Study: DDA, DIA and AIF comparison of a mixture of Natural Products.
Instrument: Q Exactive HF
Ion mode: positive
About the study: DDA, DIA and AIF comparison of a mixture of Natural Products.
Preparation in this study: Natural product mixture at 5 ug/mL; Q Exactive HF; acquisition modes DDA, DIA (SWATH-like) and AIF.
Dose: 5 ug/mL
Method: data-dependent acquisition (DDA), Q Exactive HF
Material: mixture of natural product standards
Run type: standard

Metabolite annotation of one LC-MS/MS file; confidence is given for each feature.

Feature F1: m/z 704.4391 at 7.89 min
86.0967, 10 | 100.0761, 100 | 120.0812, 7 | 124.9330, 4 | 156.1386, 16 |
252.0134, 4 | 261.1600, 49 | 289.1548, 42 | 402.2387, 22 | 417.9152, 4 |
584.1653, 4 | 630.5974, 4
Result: C40H58N5O6+; most likely C40H57N5O6 as [M+H]+. No structure assigned. Likely class: Polypeptides. Estimated probability 0.95.
Peak assignments: 86.0967 C5H12N+; 100.0761 C5H10NO+; 120.0812 C8H10N+; 156.1386 C9H18NO+; 261.1600 C15H21N2O2+; 289.1548 C16H21N2O3+; 402.2387 C22H32N3O4+
Structure candidates, most likely first: C=C(C)C(=O)C(CC(C)C)NC(=O)C(Cc1ccccc1)NC(=O)C(CC(C)C)NC(=O)C(CCc1ccccc1)NC(=O)CN1CCOCC1 as [M+H]+ 0.46; CC(C)CC(NC(=O)C(CCc1ccccc1)NC(=O)CN1CCOCC1)C(=O)NC(Cc1ccccc1)C(=O)NC(CC(C)C)C(=O)C(C)(C)O as [M+H-H2O]+ 0.14; other 0.40

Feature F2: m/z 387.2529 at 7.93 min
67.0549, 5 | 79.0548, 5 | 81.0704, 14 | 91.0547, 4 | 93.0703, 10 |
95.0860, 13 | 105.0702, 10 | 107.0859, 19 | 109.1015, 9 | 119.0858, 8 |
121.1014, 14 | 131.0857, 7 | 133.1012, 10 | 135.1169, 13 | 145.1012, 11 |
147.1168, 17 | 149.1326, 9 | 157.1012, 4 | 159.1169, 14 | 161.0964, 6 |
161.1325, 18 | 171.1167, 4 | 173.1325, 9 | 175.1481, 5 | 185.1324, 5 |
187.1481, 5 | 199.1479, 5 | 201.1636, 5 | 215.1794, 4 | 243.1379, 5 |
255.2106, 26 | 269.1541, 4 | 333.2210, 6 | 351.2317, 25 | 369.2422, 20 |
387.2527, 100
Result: C24H34O4, seen as [M+H]+. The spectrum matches Bufalin, CC12CCC(O)CC1CCC1C2CCC2(C)C(c3ccc(=O)oc3)CCC12O (MSI level 2). No standard was run, so an isomer is possible. (Lipids and lipid-like molecules > Steroids and steroid derivatives).
Peak assignments: 67.0549 C5H7+; 79.0548 C6H7+; 81.0704 C6H9+; 93.0703 C7H9+; 95.0860 C7H11+; 105.0702 C8H9+; 107.0859 C8H11+; 109.1015 C8H13+; 119.0858 C9H11+; 121.1014 C9H13+; 131.0857 C10H11+; 133.1012 C10H13+; 135.1169 C10H15+; 145.1012 C11H13+; 147.1168 C11H15+; 149.1326 C11H17+; 157.1012 C12H13+; 159.1169 C12H15+; 161.0964 C11H13O+; 161.1325 C12H17+; 171.1167 C13H15+; 173.1325 C13H17+; 175.1481 C13H19+; 185.1324 C14H17+; 187.1481 C14H19+; 199.1479 C15H19+; 201.1636 C15H21+; 215.1794 C16H23+; 243.1379 C16H19O2+; 255.2106 C19H27+; 269.1541 C18H21O2+; 333.2210 C24H29O+ loss of 3 H2O; 351.2317 C24H31O2+ loss of 2 H2O; 369.2422 C24H33O3+ loss of H2O; 387.2527 C24H35O4+ precursor

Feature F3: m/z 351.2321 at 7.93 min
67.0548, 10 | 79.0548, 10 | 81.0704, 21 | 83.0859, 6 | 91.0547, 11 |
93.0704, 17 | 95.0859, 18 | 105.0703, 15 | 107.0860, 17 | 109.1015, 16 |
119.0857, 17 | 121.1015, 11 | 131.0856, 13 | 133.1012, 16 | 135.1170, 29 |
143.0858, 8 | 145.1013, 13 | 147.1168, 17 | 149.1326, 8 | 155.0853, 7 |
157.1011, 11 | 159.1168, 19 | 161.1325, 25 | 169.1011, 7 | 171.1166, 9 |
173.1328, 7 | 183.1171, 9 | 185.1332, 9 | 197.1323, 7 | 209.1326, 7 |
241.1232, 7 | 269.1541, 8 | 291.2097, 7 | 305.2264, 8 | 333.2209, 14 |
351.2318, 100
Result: The ion is C24H31O2+. Estimated probability 1.00.
Peak assignments: 67.0548 C5H7+; 79.0548 C6H7+; 81.0704 C6H9+; 83.0859 C6H11+; 91.0547 C7H7+; 93.0704 C7H9+; 95.0859 C7H11+; 105.0703 C8H9+; 107.0860 C8H11+; 109.1015 C8H13+; 119.0857 C9H11+; 121.1015 C9H13+; 131.0856 C10H11+; 133.1012 C10H13+; 135.1170 C10H15+; 143.0858 C11H11+; 145.1013 C11H13+; 147.1168 C11H15+; 149.1326 C11H17+; 155.0853 C12H11+; 157.1011 C12H13+; 159.1168 C12H15+; 161.1325 C12H17+; 169.1011 C13H13+; 171.1166 C13H15+; 173.1328 C13H17+; 183.1171 C14H15+; 185.1332 C14H17+; 197.1323 C15H17+; 209.1326 C16H17+; 241.1232 C16H17O2+; 269.1541 C18H21O2+ loss of C6H10; 305.2264 C23H29+ loss of CH2O2; 333.2209 C24H29O+ loss of H2O; 351.2318 C24H31O2+ precursor

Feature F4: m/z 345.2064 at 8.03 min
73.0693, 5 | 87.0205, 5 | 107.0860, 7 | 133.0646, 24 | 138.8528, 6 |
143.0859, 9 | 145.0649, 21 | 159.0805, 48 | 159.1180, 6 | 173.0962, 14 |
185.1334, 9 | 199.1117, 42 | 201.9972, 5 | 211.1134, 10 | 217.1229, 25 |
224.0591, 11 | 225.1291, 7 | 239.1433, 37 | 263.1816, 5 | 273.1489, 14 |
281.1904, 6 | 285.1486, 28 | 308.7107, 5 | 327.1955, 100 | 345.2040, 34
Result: The ion is C21H29O4+. Estimated probability 1.00.
Peak assignments: 107.0860 C8H11+; 133.0646 C9H9O+; 143.0859 C11H11+; 145.0649 C10H9O+; 159.0805 C11H11O+; 159.1180 C12H15+; 173.0962 C12H13O+; 185.1334 C14H17+; 199.1117 C14H15O+; 217.1229 C14H17O2+; 239.1433 C17H19O+; 273.1489 C17H21O3+ loss of C4H8O; 281.1904 C20H25O+ loss of CH2O2 + H2O; 285.1486 C18H21O3+ loss of C3H8O; 327.1955 C21H27O3+ loss of H2O; 345.2040 C21H29O4+ precursor

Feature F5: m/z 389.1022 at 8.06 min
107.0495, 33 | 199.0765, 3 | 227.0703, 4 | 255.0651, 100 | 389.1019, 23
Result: C23H17O6+; most likely C23H16O6 as [M+H]+. No structure assigned. Likely class: Isoflavonoids. Estimated probability 0.99.
Peak assignments: 107.0495 C7H7O+; 255.0651 C15H11O4+; 389.1019 C23H17O6+ precursor

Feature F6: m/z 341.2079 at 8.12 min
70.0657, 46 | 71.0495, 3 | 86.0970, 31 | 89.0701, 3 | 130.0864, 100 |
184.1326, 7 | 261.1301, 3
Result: C17H29N2O5+; most likely C17H28N2O5 as [M+H]+. No structure assigned. Likely class: Carboxylic acids and derivatives. Estimated probability 0.98.
Peak assignments: 70.0657 C4H8N+; 86.0970 C5H12N+; 130.0864 C6H12NO2+; 184.1326 C10H18NO2+

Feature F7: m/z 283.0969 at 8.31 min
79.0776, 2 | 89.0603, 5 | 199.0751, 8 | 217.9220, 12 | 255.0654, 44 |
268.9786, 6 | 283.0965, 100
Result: C17H15O4+; most likely C17H14O4 as [M+H]+. No structure assigned. Estimated probability 0.96.
Peak assignments: 199.0751 C13H11O2+ loss of C4H4O2; 255.0654 C15H11O4+ loss of C2H4; 283.0965 C17H15O4+ precursor
Structure candidates for C17H14O4 [M+H]+, most likely first: 7-ethoxy-3-(4-hydroxyphenyl)chromen-4-one, CCOc1ccc2c(=O)c(-c3ccc(O)cc3)coc2c1 0.21; other 0.79

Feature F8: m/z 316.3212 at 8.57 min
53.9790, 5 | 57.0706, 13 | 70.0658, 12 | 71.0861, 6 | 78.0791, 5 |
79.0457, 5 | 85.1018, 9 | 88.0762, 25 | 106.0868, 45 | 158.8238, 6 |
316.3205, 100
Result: The ion is C19H42NO2+. Estimated probability 1.00.
Peak assignments: 57.0706 C4H9+; 71.0861 C5H11+; 85.1018 C6H13+; 316.3205 C19H42NO2+ precursor

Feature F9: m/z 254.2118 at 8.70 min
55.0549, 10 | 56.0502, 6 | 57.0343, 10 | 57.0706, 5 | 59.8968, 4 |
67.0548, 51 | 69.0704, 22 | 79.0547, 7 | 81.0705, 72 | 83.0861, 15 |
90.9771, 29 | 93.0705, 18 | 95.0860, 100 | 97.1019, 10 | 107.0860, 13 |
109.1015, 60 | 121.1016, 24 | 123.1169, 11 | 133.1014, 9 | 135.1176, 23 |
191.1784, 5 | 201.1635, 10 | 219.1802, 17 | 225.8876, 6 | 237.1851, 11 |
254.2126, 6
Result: The ion is C15H28NO2+. Estimated probability 1.00.
Peak assignments: 55.0549 C4H7+; 57.0343 C3H5O+; 57.0706 C4H9+; 67.0548 C5H7+; 69.0704 C5H9+; 79.0547 C6H7+; 81.0705 C6H9+; 83.0861 C6H11+; 93.0705 C7H9+; 95.0860 C7H11+; 97.1019 C7H13+; 107.0860 C8H11+; 109.1015 C8H13+; 121.1016 C9H13+; 123.1169 C9H15+; 133.1014 C10H13+; 135.1176 C10H15+; 201.1635 C15H21+ loss of 2 H2O + NH3; 237.1851 C15H25O2+ loss of NH3; 254.2126 C15H28NO2+ precursor

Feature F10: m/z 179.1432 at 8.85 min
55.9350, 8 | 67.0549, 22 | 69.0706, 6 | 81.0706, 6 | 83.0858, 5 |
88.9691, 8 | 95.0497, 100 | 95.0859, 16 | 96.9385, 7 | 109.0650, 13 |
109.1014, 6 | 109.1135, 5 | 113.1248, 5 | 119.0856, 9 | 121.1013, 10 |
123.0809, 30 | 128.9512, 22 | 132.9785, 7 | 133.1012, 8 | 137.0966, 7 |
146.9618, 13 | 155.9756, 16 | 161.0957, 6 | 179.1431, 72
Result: The ion is C12H19O+. Estimated probability 1.00.
Peak assignments: 67.0549 C5H7+; 69.0706 C5H9+; 81.0706 C6H9+ loss of C6H10O; 83.0858 C6H11+ loss of C6H8O; 95.0497 C6H7O+ loss of C6H12; 95.0859 C7H11+ loss of C5H8O; 109.0650 C7H9O+ loss of C5H10; 109.1014 C8H13+ loss of C4H6O; 119.0856 C9H11+ loss of C3H8O; 121.1013 C9H13+ loss of C3H6O; 123.0809 C8H11O+ loss of C4H8; 133.1012 C10H13+ loss of C2H6O; 137.0966 C9H13O+ loss of C3H6; 179.1431 C12H19O+ precursor

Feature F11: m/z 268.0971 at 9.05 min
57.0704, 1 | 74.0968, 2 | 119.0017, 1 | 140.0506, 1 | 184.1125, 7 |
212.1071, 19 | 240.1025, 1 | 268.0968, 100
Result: The ion is C16H14NO3+. Likely class: Coumarins and derivatives. Estimated probability 1.00.
Peak assignments: 140.0506 C10H6N+; 184.1125 C13H14N+ loss of C3O3; 212.1071 C14H14NO+ loss of C2O2; 240.1025 C15H14NO2+ loss of CO; 268.0968 C16H14NO3+ precursor

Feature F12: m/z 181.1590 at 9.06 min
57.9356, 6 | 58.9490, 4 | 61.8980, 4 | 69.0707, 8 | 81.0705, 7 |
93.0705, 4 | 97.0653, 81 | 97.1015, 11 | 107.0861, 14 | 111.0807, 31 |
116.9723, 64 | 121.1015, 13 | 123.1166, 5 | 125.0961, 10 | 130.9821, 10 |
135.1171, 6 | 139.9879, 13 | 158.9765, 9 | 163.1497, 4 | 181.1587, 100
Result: The ion is C12H21O+. Estimated probability 1.00.
Peak assignments: 69.0707 C5H9+; 81.0705 C6H9+; 93.0705 C7H9+ loss of C5H12O; 97.0653 C6H9O+ loss of C6H12; 97.1015 C7H13+ loss of C5H8O; 107.0861 C8H11+ loss of C4H10O; 111.0807 C7H11O+ loss of C5H10; 121.1015 C9H13+ loss of C3H8O; 123.1166 C9H15+ loss of C3H6O; 125.0961 C8H13O+ loss of C4H8; 135.1171 C10H15+ loss of C2H6O; 181.1587 C12H21O+ precursor

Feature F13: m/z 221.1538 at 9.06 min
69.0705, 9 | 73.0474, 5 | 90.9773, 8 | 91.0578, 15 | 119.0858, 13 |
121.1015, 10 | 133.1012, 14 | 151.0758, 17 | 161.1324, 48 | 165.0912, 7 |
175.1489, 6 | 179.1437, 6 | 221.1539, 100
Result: The ion is C14H21O2+. Estimated probability 1.00.
Peak assignments: 69.0705 C5H9+; 119.0858 C9H11+; 121.1015 C9H13+; 133.1012 C10H13+ loss of C4H8O2; 151.0758 C9H11O2+ loss of C5H10; 161.1324 C12H17+ loss of C2H4O2; 165.0912 C10H13O2+ loss of C4H8; 175.1489 C13H19+ loss of CH2O2; 179.1437 C12H19O+ loss of C2H2O; 221.1539 C14H21O2+ precursor

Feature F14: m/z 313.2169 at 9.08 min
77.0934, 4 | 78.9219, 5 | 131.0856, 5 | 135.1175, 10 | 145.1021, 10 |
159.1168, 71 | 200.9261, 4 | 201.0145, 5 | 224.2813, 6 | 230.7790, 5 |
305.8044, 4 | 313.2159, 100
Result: The ion is C21H29O2+. Estimated probability 1.00.
Peak assignments: 131.0856 C10H11+; 135.1175 C10H15+; 145.1021 C11H13+; 159.1168 C12H15+; 313.2159 C21H29O2+ precursor

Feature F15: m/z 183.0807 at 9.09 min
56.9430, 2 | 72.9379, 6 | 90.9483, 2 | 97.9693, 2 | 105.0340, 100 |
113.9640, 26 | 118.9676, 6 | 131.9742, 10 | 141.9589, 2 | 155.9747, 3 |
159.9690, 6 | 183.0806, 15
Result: Benzophenone, O=C(c1ccccc1)c1ccccc1; C13H10O, [M+H]+. No standard was run. Estimated probability 0.94.
Peak assignments: 105.0340 C7H5O+ benzoyl; 183.0806 C13H11O+ precursor
Structure candidates for C13H10O [M+H]+, most likely first: Benzophenone, O=C(c1ccccc1)c1ccccc1 0.94; other 0.06

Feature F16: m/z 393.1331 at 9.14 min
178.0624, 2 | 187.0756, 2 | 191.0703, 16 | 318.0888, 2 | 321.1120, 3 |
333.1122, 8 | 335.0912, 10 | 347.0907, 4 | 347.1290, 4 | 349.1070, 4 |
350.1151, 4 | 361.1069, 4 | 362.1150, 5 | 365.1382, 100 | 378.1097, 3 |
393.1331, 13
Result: [M+H-H2O]+ of Tephrosin (C23H22O7); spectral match. COc1cc2c(cc1OC)C1(O)C(=O)c3ccc4c(c3OC1CO2)C=CC(C)(C)O4 Could also be Sarcolobine (COc1cc2c(cc1OC)C1(O)C(=O)c3ccc4c(c3OC1CO2)C1C(O4)C1(C)C). Class: Isoflavonoids.
Peak assignments: 187.0756 C12H11O2+; 191.0703 C11H11O3+; 321.1120 C20H17O4+ loss of C3H4O2; 333.1122 C21H17O4+ loss of C2H4O2; 335.0912 C20H15O5+ loss of C3H6O; 347.1290 C22H19O4+ loss of CH2O2; 349.1070 C21H17O5+ loss of C2H4O; 361.1069 C22H17O5+ loss of CH4O; 365.1382 C22H21O5+ loss of CO; 393.1331 C23H21O6+ precursor

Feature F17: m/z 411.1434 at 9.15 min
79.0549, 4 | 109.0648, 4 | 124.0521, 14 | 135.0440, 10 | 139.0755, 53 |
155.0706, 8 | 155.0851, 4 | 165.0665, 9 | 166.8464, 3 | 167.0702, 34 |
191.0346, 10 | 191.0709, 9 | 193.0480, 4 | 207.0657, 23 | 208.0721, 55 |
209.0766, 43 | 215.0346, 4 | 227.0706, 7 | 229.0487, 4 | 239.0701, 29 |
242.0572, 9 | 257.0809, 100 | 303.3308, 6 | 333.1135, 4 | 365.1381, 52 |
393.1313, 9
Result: C23H23O7+; most likely C23H22O7 as [M+H]+. No structure assigned. Estimated probability 0.99.
Peak assignments: 79.0549 C6H7+; 109.0648 C7H9O+; 124.0521 C7H8O2+•; 135.0440 C8H7O2+; 139.0755 C8H11O2+; 155.0706 C8H11O3+; 155.0851 C12H11+; 167.0702 C9H11O3+; 191.0346 C10H7O4+; 191.0709 C11H11O3+; 207.0657 C11H11O4+; 227.0706 C14H11O3+; 239.0701 C15H11O3+; 257.0809 C15H13O4+; 365.1381 C22H21O5+ loss of CH2O2
Structure candidates for C23H22O7 [M+H]+, most likely first: Tephrosin, COc1cc2c(cc1OC)C1(O)C(=O)c3ccc4c(c3OC1CO2)C=CC(C)(C)O4 0.28; alpha-Toxicarol, COc1cc2c(cc1OC)C1C(=O)c3c(O)cc4c(c3OC1CO2)C=CC(C)(C)O4 0.12; [IIN-based: Match], C=C(C)C1Cc2c(ccc3c2OC2COc4cc(OC)c(OC)cc4C2(O)C3=O)O1 0.09; COc1cc2c(cc1OC)C1C(=O)c3ccc4c(c3OC1C(O)O2)C=CC(C)(C)O4 0.08; Sarcolobine, COc1cc2c(cc1OC)C1(O)C(=O)c3ccc4c(c3OC1CO2)C1C(O4)C1(C)C 0.07; other 0.36

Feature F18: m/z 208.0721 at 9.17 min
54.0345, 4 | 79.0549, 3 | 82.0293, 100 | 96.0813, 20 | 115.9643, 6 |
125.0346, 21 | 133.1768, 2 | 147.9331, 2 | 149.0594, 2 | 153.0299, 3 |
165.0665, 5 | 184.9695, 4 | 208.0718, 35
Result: The ion is C9H10N3O3+. Estimated probability 0.99.
Peak assignments: 82.0293 C4H4NO+; 96.0813 C6H10N+; 125.0346 C5H5N2O2+ loss of C4H5NO; 165.0665 C8H9N2O2+ loss of HNCO; 208.0718 C9H10N3O3+ precursor
